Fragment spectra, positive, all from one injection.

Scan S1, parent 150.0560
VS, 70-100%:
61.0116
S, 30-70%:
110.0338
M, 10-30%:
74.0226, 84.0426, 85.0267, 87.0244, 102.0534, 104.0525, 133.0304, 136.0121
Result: [M+H]+ of C5H11NO2S: Methionine, CSCCC(N)C(=O)O. Observed at 0.3 min.
Assigned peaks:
- 61.0116 = C2H5S+ (C3H7NO2 lost)
- 74.0226 = C2H4NO2+ (C3H8S lost)
- 84.0426 = C4H6NO+ (CH6OS lost)
- 85.0267 = C4H5O2+ (CH7NS lost)
- 87.0244 = C4H7S+ (CH5NO2 lost)
- 102.0534 = C4H8NO2+ (CH4S lost)
- 104.0525 = C4H10NS+ (CH2O2 lost)
- 133.0304 = C5H9O2S+ (NH3 lost)
Structure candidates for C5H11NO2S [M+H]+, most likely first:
- Methionine, CSCCC(N)C(=O)O (96%)
- something else (4%)

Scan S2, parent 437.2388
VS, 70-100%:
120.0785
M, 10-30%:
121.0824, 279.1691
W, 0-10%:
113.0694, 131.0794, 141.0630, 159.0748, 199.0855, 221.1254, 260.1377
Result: C21H33N4O6+; most likely C21H32N4O6 as [M+H]+. No structure assigned. Likely class: Polypeptides. Observed at 3.3 min.
Assigned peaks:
- 131.0794 = C5H11N2O2+
- 141.0630 = C6H9N2O2+
- 159.0748 = C6H11N2O3+
- 199.0855 = C12H11N2O+
- 221.1254 = C12H17N2O2+
- 260.1377 = C14H18N3O2+

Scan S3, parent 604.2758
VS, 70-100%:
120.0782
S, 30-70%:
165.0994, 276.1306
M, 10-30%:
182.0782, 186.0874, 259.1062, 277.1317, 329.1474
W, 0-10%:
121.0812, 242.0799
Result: C32H38N5O7+; most likely C32H37N5O7 as [M+H]+. No structure assigned. Likely class: Polypeptides. Observed at 3.6 min.
Assigned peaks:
- 165.0994 = C9H13N2O+
- 182.0782 = C9H12NO3+
- 242.0799 = C14H12NO3+
- 276.1306 = C14H18N3O3+
Structure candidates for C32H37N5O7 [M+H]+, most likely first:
- NC(=O)CCC(NC(=O)C(N)Cc1ccccc1)C(=O)NC(Cc1ccc(O)cc1)C(=O)NC(Cc1ccccc1)C(=O)O (in silico) (20%)
- something else (80%)

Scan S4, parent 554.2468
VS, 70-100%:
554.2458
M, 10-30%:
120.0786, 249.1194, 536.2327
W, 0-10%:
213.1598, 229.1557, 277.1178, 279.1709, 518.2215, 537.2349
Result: C28H31F3N7O2+ fits the precursor and fragments; [M+H]+ of C28H30F3N7O2. Structure not assigned. Observed at 4.1 min.
Assigned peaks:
- 518.2215 = C28H27F3N7+ (2 H2O lost)
- 536.2327 = C28H29F3N7O+ (H2O lost)
- 554.2458 = C28H31F3N7O2+ precursor

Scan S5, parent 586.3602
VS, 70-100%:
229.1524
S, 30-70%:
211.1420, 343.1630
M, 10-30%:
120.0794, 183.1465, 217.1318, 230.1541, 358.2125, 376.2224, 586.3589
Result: C31H48N5O6+; most likely C31H47N5O6 as [M+H]+. No structure assigned. Likely class: Polypeptides. Observed at 4.1 min.
Assigned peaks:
- 183.1465 = C10H19N2O+
- 211.1420 = C11H19N2O2+
- 217.1318 = C13H17N2O+
- 229.1524 = C11H21N2O3+
- 343.1630 = C19H23N2O4+
- 358.2125 = C20H28N3O3+
- 586.3589 = C31H48N5O6+ precursor

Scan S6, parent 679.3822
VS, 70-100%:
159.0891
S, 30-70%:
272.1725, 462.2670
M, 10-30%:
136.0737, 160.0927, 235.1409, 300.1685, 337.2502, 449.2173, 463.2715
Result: C36H51N6O7+; most likely C36H50N6O7 as [M+H]+. No structure assigned. Observed at 4.2 min.
Assigned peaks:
- 136.0737 = C8H10NO+
- 159.0891 = C10H11N2+
- 235.1409 = C13H19N2O2+
- 272.1725 = C16H22N3O+
- 449.2173 = C25H29N4O4+
Structure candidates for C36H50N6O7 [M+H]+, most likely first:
- CC(C)CC(NC(=O)C(Cc1c[nH]c2ccccc12)NC(=O)C(NC(=O)C(N)Cc1ccc(O)cc1)C(C)C)C(=O)NC(C(=O)O)C(C)C (in silico) (6%)
- CCC(C)C(NC(=O)C(Cc1c[nH]c2ccccc12)NC(=O)C(NC(=O)C(N)Cc1ccc(O)cc1)C(C)C)C(=O)NC(C(=O)O)C(C)C (in silico) (4%)
- something else (90%)

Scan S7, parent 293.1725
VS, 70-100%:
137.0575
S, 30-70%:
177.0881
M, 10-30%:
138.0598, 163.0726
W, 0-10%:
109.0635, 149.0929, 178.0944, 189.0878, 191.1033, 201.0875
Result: C17H25O4+; most likely C17H24O4 as [M+H]+. No structure assigned. Observed at 4.4 min.
Assigned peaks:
- 109.0635 = C7H9O+
- 137.0575 = C8H9O2+
- 149.0929 = C10H13O+
- 163.0726 = C10H11O2+
- 177.0881 = C11H13O2+
- 189.0878 = C12H13O2+
- 191.1033 = C12H15O2+
Structure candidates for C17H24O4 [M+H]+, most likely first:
- Cc1cc(O)cc2c1OC(C)(CCCC(C)C(=O)O)CC2 (12%)
- Cc1cc(O)cc2c1OC(C)(CCC=C(CO)CO)CC2 (7%)
- something else (81%)

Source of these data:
Species: Mus musculus
Acquired on: impact
Study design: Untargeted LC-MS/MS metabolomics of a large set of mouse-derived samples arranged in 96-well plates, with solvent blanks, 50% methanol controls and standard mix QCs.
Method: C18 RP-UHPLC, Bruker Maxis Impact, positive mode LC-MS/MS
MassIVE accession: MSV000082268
